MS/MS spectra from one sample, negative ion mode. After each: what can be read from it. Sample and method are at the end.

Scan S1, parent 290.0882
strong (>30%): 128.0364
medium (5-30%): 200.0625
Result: C11H16NO8-; most likely C11H17NO8 as [M-H]-. No structure assigned. Retention 6.0 min.
Chance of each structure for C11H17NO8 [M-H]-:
- N-Fructosyl pyroglutamate, O=C(O)C1CCC(=O)N1CC1(O)OC(CO)C(O)C1O: 0.30
- O=C(O)C1CCC(=O)N1CC1(O)OCC(O)C(O)C1O: 0.17
- O=C(CN1C(=O)CCC1C(=O)O)C(O)C(O)C(O)CO: 0.05
- something else: 0.48

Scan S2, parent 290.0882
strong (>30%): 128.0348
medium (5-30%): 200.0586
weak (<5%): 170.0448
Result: C11H16NO8-; most likely C11H17NO8 as [M-H]-. No structure assigned. Retention 6.0 min.
Chance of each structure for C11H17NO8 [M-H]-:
- N-Fructosyl pyroglutamate, O=C(O)C1CCC(=O)N1CC1(O)OC(CO)C(O)C1O: 0.30
- O=C(O)C1CCC(=O)N1CC1(O)OCC(O)C(O)C1O: 0.17
- O=C(CN1C(=O)CCC1C(=O)O)C(O)C(O)C(O)CO: 0.05
- something else: 0.48

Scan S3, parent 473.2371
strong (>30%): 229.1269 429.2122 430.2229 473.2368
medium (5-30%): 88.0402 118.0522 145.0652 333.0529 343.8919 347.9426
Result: Not annotated. Retention 6.1 min.

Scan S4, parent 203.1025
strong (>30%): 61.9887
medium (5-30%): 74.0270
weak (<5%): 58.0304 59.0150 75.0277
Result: The ion is C8H15N2O4-. Retention 6.1 min.

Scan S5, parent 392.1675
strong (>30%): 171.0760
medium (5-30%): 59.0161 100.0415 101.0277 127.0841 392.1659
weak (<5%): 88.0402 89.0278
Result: C15H26N3O9-; most likely C15H27N3O9 as [M-H]-. No structure assigned. Class: Organooxygen compounds. Retention 6.1 min.
Chance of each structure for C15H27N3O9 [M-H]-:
- CC(=O)NC1C(OC(C)C(N)C(=O)NC(C)C(=O)O)OC(CO)C(O)C1O (in silico): 0.09
- CC(=O)NC1C(OC(C)C(NC(=O)C(C)N)C(=O)O)OC(CO)C(O)C1O (in silico): 0.05
- something else: 0.86

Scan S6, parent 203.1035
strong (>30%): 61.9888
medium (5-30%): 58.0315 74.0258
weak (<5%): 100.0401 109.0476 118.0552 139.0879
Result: Assigned ions: 139.0879 C7H11N2O-, 100.0401 C4H6NO2-, 74.0258 C2H4NO2-. The ion is C8H15N2O4-. Retention 6.1 min.

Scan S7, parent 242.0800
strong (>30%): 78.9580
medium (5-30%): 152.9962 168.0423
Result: The ion is C7H17NO6P-. Retention 6.2 min.

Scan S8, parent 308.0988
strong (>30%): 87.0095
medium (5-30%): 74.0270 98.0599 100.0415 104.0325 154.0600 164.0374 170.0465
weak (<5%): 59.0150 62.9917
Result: Assigned ions: 100.0415 C4H6NO2-, 98.0599 C5H8NO-, 87.0095 C3H3O3-. Formula C11H19NO9, ion [M-H]-. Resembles N-acetylneuraminate (CC(O)=NC1C(O)CC(O)(C(=O)O)OC1C(O)C(O)CO) but not peak for peak; possibly an isomer. The spectrum does not separate it from Aceneuramic acid (CC(=O)NC(C(O)CC(=O)C(=O)O)C(O)C(O)C(O)CO). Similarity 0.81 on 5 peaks. Retention 6.2 min.

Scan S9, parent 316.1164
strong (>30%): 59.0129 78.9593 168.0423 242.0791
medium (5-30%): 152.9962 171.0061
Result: C8H20NO6P, seen as [M+CH3COO]-; assigned to Glycero-3-phosphocholine, C[N+](C)(C)CCOP(=O)([O-])OCC(O)CO. Retention 6.2 min.
Chance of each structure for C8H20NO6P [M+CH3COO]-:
- Glycero-3-phosphocholine, C[N+](C)(C)CCOP(=O)([O-])OCC(O)CO: 0.99
- something else: 0.01

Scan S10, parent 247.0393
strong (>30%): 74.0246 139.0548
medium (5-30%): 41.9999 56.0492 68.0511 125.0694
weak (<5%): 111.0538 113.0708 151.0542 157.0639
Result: Assigned ions: 113.0708 C5H9N2O-, 74.0246 C2H4NO2-, 68.0511 C4H6N-, 56.0492 C3H6N-, 41.9999 CNO-. C8H11N2O5S-; most likely C8H12N2O5S as [M-H]-. No structure assigned. Retention 6.2 min.

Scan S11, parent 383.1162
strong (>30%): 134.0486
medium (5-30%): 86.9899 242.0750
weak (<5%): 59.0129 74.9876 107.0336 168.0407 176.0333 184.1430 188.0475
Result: C14H20N6O5S, [M-H]-: S-adenosylhomocysteine or an isomer (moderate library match). Nc1ncnc2c1ncn2C1OC(CSCCC(N)C(=O)O)C(O)C1O. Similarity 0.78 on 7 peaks. Retention 6.2 min.

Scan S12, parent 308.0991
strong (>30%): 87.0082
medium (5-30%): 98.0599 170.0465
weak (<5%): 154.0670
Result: C11H19NO9, seen as [M-H]-. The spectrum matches N-acetylneuraminate, CC(O)=NC1C(O)CC(O)(C(=O)O)OC1C(O)C(O)CO (MSI level 2). The isomer Aceneuramic acid (CC(=O)NC(C(O)CC(=O)C(=O)O)C(O)C(O)C(O)CO) fits about as well. Retention 6.3 min.

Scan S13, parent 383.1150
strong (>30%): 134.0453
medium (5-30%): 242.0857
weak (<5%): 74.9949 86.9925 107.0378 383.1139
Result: Neutral formula C14H20N6O5S ([M-H]-); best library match S-adenosylhomocysteine, SMILES n1(C2OC(CSCCC(N)C(=O)O)C(O)C2O)cnc2c(N)ncnc21. Retention 6.3 min.

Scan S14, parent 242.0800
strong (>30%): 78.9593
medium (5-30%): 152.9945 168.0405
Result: Fragment formulas: 152.9945 C3H6O5P-, 78.9593 O3P-. The ion is C7H17NO6P-. Retention 6.3 min.

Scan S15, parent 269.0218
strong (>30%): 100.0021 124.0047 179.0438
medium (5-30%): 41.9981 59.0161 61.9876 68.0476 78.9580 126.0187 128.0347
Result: C8H10N2NaO5S-; most likely C8H12N2O5S as [M+Na-2H]-. No structure assigned. Another ion of the same compound would help confirm this. Retention 6.3 min.

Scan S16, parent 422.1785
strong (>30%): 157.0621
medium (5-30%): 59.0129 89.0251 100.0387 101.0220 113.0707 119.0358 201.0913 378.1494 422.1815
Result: C16H28N3O10-; most likely C16H29N3O10 as [M-H]-. No structure assigned. Class: Organooxygen compounds. Retention 6.3 min.
Chance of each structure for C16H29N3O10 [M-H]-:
- CC(=O)NC1C(OC(C)C(N)C(=O)NC(C(=O)O)C(C)O)OC(CO)C(O)C1O (in silico): 0.16
- CC(=O)NC1C(OC(C)C(NC(=O)C(N)C(C)O)C(=O)O)OC(CO)C(O)C1O (in silico): 0.05
- something else: 0.79

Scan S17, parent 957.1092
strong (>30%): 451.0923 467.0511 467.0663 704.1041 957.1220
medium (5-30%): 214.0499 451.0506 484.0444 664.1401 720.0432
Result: No annotation. Retention 6.4 min.

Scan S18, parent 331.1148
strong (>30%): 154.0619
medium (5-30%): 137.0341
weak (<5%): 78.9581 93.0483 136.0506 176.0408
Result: Fragment formulas: 154.0619 C6H8N3O2-, 136.0506 C6H6N3O-. C6H9N3O2, seen as [2M+Na-2H]-. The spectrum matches histidine, C(=O)(O)C(N)Cc1cnc[nH]1 (MSI level 2). A positional isomer or stereoisomer could give the same spectrum. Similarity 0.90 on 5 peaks. Retention 6.5 min.

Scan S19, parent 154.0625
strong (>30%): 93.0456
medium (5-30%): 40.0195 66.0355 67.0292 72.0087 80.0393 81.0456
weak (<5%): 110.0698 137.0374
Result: Neutral formula C6H9N3O2 ([M-H]-); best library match histidine, SMILES NC(Cc1cnc[nH]1)C(=O)O. Co-elutes with S18, which gives this ion as a fragment: possibly formed in the source. Retention 6.6 min.

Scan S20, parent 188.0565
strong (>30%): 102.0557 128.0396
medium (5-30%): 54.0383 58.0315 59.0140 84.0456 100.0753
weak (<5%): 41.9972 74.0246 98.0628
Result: Putatively N-acetyl-dl-glutamic acid (C7H11NO5, [M-H]-): CC(=O)NC(CCC(=O)O)C(=O)O. Retention 6.6 min.

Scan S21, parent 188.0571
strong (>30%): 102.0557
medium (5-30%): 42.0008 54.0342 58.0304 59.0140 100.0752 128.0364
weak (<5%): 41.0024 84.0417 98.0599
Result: Neutral losses: C2H4O2 (acetic acid) to 128.0364. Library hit: N-acetyl-dl-glutamic acid; C7H11NO5; [M-H]-; CC(=O)NC(CCC(=O)O)C(=O)O. Retention 6.6 min.

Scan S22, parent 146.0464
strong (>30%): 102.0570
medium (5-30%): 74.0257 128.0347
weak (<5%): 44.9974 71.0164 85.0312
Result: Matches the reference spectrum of glutamic acid. Formula C5H9NO4, ion [M-H]-, structure NC(CCC(=O)O)C(=O)O. Retention 6.6 min.

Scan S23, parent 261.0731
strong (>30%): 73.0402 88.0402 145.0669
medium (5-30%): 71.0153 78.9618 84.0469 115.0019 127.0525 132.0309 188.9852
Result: Assigned ions: 127.0525 C5H7N2O2-, 88.0402 C3H6NO2-, 73.0402 C2H5N2O-. C9H13N2O7-; most likely C9H14N2O7 as [M-H]-. No structure assigned. Retention 6.7 min.

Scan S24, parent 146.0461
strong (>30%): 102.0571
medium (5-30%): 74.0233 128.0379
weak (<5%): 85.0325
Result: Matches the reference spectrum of glutamic acid. Formula C5H9NO4, ion [M-H]-, structure NC(CCC(=O)O)C(=O)O. Retention 6.7 min.

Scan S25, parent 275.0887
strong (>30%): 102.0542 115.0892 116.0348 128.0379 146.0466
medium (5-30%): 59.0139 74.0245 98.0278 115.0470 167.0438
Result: Fragment formulas: 146.0466 C5H8NO4-, 116.0348 C4H6NO3-, 74.0245 C2H4NO2-. The ion is C10H15N2O7-. Retention 6.7 min.

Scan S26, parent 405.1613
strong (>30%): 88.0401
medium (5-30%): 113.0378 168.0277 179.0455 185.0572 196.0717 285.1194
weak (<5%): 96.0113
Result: C15H25N4O9-; most likely C15H26N4O9 as [M-H]-. No structure assigned. Retention 6.7 min.
Chance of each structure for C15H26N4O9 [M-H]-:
- CC(=O)NC1C(NC(=O)CC(N)C(=O)NC(C)C(=O)O)OC(CO)C(O)C1O (in silico): 0.16
- something else: 0.84

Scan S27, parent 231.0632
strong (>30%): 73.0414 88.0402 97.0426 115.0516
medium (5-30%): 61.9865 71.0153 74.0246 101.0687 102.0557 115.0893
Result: Fragment formulas: 115.0516 C4H7N2O2-, 102.0557 C4H8NO2-, 88.0402 C3H6NO2-, 74.0246 C2H4NO2-, 73.0414 C2H5N2O-. The ion is C8H11N2O6-. Retention 6.8 min.

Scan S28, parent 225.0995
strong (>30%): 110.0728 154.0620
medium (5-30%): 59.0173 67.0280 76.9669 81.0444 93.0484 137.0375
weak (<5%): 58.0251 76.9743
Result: Level 2: Carnosine | C9H14N4O3 | [M-H]- | NCCC(O)=NC(Cc1cnc[nH]1)C(=O)O. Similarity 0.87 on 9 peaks. Retention 6.8 min.

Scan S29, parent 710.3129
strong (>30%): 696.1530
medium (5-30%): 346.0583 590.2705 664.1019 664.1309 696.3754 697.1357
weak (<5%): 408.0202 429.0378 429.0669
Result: Unknown. Retention 6.8 min.

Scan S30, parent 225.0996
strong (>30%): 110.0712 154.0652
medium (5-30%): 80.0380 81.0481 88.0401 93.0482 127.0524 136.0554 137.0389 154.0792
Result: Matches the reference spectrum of Carnosine. Formula C9H14N4O3, ion [M-H]-, structure NCCC(O)=NC(Cc1cnc[nH]1)C(=O)O. Isomers are not excluded. Retention 6.9 min.

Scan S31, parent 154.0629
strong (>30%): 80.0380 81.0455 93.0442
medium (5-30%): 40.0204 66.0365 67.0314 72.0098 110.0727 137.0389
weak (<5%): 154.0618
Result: Main product ions: 81.0455 C4H5N2-, 67.0314 C3H3N2-. Putatively histidine (C6H9N3O2, [M-H]-): NC(Cc1cnc[nH]1)C(=O)O Possibly an in-source product of S28. Retention 6.9 min.

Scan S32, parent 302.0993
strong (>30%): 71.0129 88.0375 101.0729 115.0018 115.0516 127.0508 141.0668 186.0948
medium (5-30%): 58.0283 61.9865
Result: Fragments: 141.0668 C6H9N2O2-, 127.0508 C5H7N2O2-, 115.0516 C4H7N2O2-, 101.0729 C4H9N2O-, 71.0129 C3H3O2-. The ion is C11H16N3O7-. Class: Carboxylic acids and derivatives. Retention 6.9 min.

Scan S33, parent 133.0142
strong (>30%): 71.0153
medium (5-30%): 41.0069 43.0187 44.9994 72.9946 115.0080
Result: Putatively Malic acid (C4H6O5, [M-H]-): O=C(O)CC(O)C(=O)O. Retention 6.9 min.

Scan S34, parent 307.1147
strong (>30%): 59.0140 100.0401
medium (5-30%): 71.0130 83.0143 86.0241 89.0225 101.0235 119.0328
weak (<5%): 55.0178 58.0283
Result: C11H19N2O8-; most likely C11H20N2O8 as [M-H]-. No structure assigned. Retention 6.9 min.
Chance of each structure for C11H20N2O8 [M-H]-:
- Tn Antigen, CC(=O)NC1C(OCC(N)C(=O)O)OC(CO)C(O)C1O: 0.25
- something else: 0.75

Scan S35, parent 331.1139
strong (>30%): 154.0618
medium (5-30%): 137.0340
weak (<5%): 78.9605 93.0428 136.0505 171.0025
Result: Level 2: histidine | C6H9N3O2 | [2M+Na-2H]- | NC(Cc1cnc[nH]1)C(=O)O. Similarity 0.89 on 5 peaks. Retention 7.0 min.

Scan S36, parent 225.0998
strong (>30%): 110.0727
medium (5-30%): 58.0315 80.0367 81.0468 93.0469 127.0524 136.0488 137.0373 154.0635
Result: Peaks explained: 110.0727 C5H8N3-, 93.0469 C5H5N2-, 81.0468 C4H5N2-. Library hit: Carnosine; C9H14N4O3; [M-H]-; NCCC(O)=NC(Cc1cnc[nH]1)C(=O)O. Retention 7.0 min.

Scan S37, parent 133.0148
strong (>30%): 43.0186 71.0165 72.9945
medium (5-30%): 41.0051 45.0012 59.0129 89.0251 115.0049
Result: Neutral formula C4H6O5 ([M-H]-); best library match Malic acid, SMILES O=C(O)CC(O)C(=O)O. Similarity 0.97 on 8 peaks. Retention 7.1 min.

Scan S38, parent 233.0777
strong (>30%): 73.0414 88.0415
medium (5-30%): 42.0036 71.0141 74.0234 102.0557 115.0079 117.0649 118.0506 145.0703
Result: C8H13N2O6-; most likely C8H14N2O6 as [M-H]-. No structure assigned. Retention 7.2 min.
Chance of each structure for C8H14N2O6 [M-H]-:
- Thr-Asp, CC(O)C(N)C(=O)NC(CC(=O)O)C(=O)O: 0.53
- something else: 0.47

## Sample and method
Organism: Homo sapiens
Mass spectrometer: ABI Sciex 6600 TripleTOF
Strain: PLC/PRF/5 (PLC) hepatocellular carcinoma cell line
Material: Cultured cells
Genotype: circLARP2 knockout
Sample: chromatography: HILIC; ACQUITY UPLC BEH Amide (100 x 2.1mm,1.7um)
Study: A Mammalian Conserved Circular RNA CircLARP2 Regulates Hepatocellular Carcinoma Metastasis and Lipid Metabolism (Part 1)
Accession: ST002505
